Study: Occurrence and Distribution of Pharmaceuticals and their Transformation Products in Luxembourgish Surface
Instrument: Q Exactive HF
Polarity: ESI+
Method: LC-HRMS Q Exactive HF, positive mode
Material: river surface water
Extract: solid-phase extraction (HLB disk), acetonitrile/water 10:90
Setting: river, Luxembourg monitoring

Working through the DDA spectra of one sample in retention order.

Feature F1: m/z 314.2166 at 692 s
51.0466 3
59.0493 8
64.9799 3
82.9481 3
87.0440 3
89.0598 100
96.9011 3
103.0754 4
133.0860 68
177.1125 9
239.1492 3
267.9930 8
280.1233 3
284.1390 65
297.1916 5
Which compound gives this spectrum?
Likely formula C13H28O7 ([M+NH4]+, ion C13H32NO7+).
Peaks:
- 297.1916 C13H29O7+
- 133.0860 C6H13O3+
- 103.0754 C5H11O2+
- 89.0598 C4H9O2+
- 59.0493 C3H7O+
Chance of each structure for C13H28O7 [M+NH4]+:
- hexaethylene glycol monomethyl ether, COCCOCCOCCOCCOCCOCCO: 50%
- OCCCOCCOCCOCCOCCOCCO: 5%
- none of these: 45%

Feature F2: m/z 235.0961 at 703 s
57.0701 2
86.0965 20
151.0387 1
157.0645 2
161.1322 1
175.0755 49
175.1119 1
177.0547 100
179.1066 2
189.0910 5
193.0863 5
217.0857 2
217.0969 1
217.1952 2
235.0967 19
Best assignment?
C13H15O4+ fits the precursor and fragments; [M+H]+ of C13H14O4. Structure not assigned.
Peaks:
- 235.0967 C13H15O4+ (precursor)
- 193.0863 C11H13O3+
- 189.0910 C12H13O2+
- 177.0547 C10H9O3+
- 175.0755 C11H11O2+

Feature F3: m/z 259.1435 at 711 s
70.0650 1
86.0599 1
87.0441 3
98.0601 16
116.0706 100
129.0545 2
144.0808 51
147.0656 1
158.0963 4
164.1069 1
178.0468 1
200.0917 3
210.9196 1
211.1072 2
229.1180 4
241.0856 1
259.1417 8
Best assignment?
Likely formula C15H18N2O2 ([M+H]+, ion C15H19N2O2+).
Peaks:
- 259.1417 C15H19N2O2+ (precursor)
- 144.0808 C10H10N+
- 116.0706 C5H10NO2+
- 98.0601 C5H8NO+
Chance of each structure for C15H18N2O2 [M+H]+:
- O=C(O)CCCN1CCc2c([nH]c3ccccc23)C1 (in silico): 17%
- none of these: 83%

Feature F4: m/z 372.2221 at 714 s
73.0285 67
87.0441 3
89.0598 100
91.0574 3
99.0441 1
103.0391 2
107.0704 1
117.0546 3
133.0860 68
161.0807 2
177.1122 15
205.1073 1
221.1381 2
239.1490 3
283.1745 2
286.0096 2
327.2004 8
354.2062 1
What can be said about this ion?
Likely formula C15H30O9 ([M+NH4]+, ion C15H34NO9+).
Peaks:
- 327.2004 C14H31O8+
- 177.1122 C8H17O4+
- 133.0860 C6H13O3+
- 89.0598 C4H9O2+
- 73.0285 C3H5O2+
Chance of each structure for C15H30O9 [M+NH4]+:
- O=COCCOCCOCCOCCOCCOCCOCCO (in silico): 22%
- O=C(O)CCOCCOCCOCCOCCOCCOCCO: 5%
- none of these: 73%

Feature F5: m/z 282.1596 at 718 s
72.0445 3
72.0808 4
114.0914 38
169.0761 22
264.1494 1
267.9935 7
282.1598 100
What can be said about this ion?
Likely formula C17H19N3O ([M+H]+, ion C17H20N3O+).
Peaks:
- 282.1598 C17H20N3O+ (precursor)
- 169.0761 C11H9N2+
- 114.0914 C6H12NO+
- 72.0808 C4H10N+
- 72.0445 C3H6NO+

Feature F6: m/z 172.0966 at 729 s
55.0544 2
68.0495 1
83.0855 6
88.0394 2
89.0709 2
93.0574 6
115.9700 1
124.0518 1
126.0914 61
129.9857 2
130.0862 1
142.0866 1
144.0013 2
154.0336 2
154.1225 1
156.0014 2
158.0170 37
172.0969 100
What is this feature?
Composition C8H14NO3+; not identified further. May be an in-source fragment.
Peaks:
- 172.0969 C8H14NO3+ (precursor)
- 126.0914 C7H12NO+
- 93.0574 C6H7N+•
- 83.0855 C6H11+

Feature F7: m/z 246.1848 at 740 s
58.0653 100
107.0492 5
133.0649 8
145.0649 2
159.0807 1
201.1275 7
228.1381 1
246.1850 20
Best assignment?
Level 2: Desvenlafaxine | C16H25NO2 | [M+H-H2O]+ | CN(C)CC(c1ccc(O)cc1)C1(O)CCCCC1.
Peaks:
- 246.1850 C16H24NO+ (precursor)
- 201.1275 C14H17O+
- 159.0807 C11H11O+
- 145.0649 C10H9O+
- 133.0649 C9H9O+
- 107.0492 C7H7O+
- 58.0653 C3H8N+ dimethyliminium

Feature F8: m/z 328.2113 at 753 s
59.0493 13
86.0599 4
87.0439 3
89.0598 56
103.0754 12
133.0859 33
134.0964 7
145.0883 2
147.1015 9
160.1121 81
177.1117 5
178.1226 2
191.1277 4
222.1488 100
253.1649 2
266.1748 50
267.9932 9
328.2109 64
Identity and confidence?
Composition C17H30NO5+; not identified further.
Peaks:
- 328.2109 C17H30NO5+ (precursor)
- 266.1748 C15H24NO3+
- 222.1488 C13H20NO2+
- 160.1121 C11H14N+
- 147.1015 C7H15O3+
- 134.0964 C9H12N+
- 103.0754 C5H11O2+
- 59.0493 C3H7O+
